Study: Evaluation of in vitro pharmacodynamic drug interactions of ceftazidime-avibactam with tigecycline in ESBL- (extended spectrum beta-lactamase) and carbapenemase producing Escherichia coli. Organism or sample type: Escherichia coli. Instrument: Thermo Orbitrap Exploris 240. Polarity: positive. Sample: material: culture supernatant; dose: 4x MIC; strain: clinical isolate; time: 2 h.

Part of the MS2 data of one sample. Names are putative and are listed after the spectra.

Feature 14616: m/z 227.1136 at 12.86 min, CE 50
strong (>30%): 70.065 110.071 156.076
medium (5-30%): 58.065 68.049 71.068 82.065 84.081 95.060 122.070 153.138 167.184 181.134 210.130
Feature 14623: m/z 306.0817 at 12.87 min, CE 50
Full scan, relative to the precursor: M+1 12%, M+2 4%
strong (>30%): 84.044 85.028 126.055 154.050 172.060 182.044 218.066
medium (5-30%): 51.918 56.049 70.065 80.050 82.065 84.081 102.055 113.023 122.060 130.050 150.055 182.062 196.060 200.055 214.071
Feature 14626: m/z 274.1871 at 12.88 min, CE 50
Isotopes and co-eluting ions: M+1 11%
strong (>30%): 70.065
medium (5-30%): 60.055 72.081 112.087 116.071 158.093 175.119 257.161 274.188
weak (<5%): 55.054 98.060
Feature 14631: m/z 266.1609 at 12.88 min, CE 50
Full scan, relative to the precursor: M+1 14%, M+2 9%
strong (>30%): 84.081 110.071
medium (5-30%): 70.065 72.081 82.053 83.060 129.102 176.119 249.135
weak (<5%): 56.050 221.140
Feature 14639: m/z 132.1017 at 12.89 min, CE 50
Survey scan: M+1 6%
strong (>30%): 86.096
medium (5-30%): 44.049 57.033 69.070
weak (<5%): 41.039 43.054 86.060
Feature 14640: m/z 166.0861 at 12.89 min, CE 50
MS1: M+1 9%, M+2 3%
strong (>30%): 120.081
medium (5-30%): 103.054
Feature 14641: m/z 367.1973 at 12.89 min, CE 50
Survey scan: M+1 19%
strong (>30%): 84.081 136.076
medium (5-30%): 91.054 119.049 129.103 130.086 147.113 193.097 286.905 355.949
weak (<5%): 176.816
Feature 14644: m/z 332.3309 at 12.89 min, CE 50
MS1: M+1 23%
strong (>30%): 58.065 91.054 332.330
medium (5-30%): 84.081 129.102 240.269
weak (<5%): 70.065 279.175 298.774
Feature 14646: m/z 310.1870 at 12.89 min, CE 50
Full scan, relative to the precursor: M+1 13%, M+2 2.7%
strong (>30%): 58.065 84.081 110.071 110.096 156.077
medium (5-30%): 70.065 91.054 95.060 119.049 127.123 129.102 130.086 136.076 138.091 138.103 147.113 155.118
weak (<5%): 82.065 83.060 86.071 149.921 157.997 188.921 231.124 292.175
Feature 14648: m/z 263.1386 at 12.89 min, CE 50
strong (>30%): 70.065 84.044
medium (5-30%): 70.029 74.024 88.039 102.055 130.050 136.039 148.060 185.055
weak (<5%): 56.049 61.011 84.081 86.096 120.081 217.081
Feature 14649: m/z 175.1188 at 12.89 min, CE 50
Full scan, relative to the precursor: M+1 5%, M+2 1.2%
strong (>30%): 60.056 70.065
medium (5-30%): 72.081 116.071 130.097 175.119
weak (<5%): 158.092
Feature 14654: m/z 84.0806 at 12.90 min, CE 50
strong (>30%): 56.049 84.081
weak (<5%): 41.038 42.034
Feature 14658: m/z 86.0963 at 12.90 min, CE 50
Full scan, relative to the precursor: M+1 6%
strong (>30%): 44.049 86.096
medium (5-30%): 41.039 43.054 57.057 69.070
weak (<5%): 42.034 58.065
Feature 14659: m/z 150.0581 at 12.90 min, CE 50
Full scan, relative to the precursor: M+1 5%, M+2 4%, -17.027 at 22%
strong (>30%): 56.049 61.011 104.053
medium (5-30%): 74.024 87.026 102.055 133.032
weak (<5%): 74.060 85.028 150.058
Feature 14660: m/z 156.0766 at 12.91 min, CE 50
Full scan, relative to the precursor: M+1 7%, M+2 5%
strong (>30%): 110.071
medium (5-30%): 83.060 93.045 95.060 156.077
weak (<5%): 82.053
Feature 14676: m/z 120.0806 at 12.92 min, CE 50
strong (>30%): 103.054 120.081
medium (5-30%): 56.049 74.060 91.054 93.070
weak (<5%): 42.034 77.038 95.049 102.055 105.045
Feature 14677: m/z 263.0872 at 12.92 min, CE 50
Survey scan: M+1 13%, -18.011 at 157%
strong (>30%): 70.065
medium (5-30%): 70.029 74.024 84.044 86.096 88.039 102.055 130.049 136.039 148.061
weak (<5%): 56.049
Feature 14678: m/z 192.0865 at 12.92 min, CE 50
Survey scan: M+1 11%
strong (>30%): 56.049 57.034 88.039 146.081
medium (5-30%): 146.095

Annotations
14616 (227.1136): C9H15N4O3+; most likely C9H14N4O3 as [M+H]+. No structure assigned. Class: Carboxylic acids and derivatives.
Chance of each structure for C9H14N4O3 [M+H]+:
Alanylhistidine, CC(N)C(=O)NC(Cc1cnc[nH]1)C(=O)O 0.45
Carnosine, NCCC(=O)NC(Cc1cnc[nH]1)C(=O)O 0.04
something else 0.51
14623 (306.0817): Peaks explained: 182.044 C8H8NO4+, 172.060 C7H10NO4+, 154.050 C7H8NO3+, 126.055 C6H8NO2+, 85.028 C4H5O2+, 84.044 C4H6NO+. C11H16NO9+; most likely C11H15NO9 as [M+H]+. No structure assigned. (p = 0.99)
14626 (274.1871): C11H24N5O3+; most likely C11H23N5O3 as [M+H]+. No structure assigned. Class: Carboxylic acids and derivatives.
Chance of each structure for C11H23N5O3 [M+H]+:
Arg-Val, CC(C)C(NC(=O)C(N)CCCNC(=N)N)C(=O)O 0.10
something else 0.90
14631 (266.1609): The ion is C12H20N5O2+. Class: Carboxylic acids and derivatives.
14639 (132.1017): The precursor loses CH2O2 (formic acid (or H2O + CO)) to 86.096, C4H8O2 (C4H8O2) to 44.049. Characteristic ions: 86.096 leucine/isoleucine immonium. Formula C6H13NO2, ion [M+H]+. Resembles Leucine (CC(C)CC(N)C(=O)O) but not peak for peak; possibly an isomer. Could also be Norleucine (CCCCC(N)C(=O)O).
14640 (166.0861): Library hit: Phenylalanine; C9H11NO2; [M+H]+; NC(Cc1ccccc1)C(=O)O.
14641 (367.1973): C17H27N4O5+; most likely C17H26N4O5 as [M+H]+. No structure assigned. Class: Polypeptides.
Chance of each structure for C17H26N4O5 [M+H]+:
Gly-Tyr-Lys, NCCCCC(NC(=O)C(Cc1ccc(O)cc1)NC(=O)CN)C(=O)O 0.48
tyrosylglycyllysine, NCCCCC(NC(=O)CNC(=O)C(N)Cc1ccc(O)cc1)C(=O)O 0.05
something else 0.47
14644 (332.3309): Assigned ions: 240.269 C16H34N+, 91.054 C7H7+, 84.081 C5H10N+, 70.065 C4H8N+, 58.065 C3H8N+. The ion is C23H42N+. (p = 1.00)
14646 (310.1870): C14H24N5O3+ fits the precursor and fragments; [M+H]+ of C14H23N5O3. Structure not assigned.
14648 (263.1386): C14H19N2O3+; most likely C14H18N2O3 as [M+H]+. No structure assigned.
Chance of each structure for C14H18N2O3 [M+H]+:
Prolylyphenylalanine, O=C(O)C(Cc1ccccc1)NC(=O)C1CCCN1 0.38
something else 0.62
14649 (175.1188): Level 2: Arginine | C6H14N4O2 | [M+H]+ | N=C(N)NCCCC(N)C(=O)O
14654 (84.0806): The ion is C5H10N+. May be an in-source fragment. (p = 0.99)
14658 (86.0963): Peaks explained: 69.070 C5H9+, 44.049 C2H6N+, 43.054 C3H7+. The ion is C5H12N+. May be an in-source fragment. (p = 1.00)
14659 (150.0581): Assigned ions: 133.032 C5H9O2S+, 104.053 C4H10NS+, 61.011 C2H5S+, 56.049 C3H6N+. C5H11NO2S, seen as [M+H]+. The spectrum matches Methionine, CSCCC(N)C(=O)O (MSI level 2). A positional isomer or stereoisomer could give the same spectrum.
14660 (156.0766): The precursor loses CH2O2 (formic acid (or H2O + CO)) to 110.071. Diagnostic: 110.071 histidine immonium. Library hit: histidine; C6H9N3O2; [M+H]+; NC(Cc1cnc[nH]1)C(=O)O. Co-elutes with 14646, which gives this ion as a fragment: possibly formed in the source.
14676 (120.0806): The ion is C8H10N+. May be an in-source fragment.
14677 (263.0872): Assigned ions: 84.044 C4H6NO+, 70.065 C4H8N+. Best ion formula, uncertain: C9H15N2O7+. (p = 0.86)
14678 (192.0865): Fragment formulas: 146.081 C6H12NO3+, 88.039 C3H6NO2+, 57.034 C3H5O+, 56.049 C3H6N+. C7H14NO5+; most likely C7H13NO5 as [M+H]+. No structure assigned. (p = 0.88).
Chance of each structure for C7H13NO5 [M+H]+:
CC(NC(C(=O)O)C(C)O)C(=O)O 0.24
CC(CO)NC(CC(=O)O)C(=O)O 0.08
something else 0.68
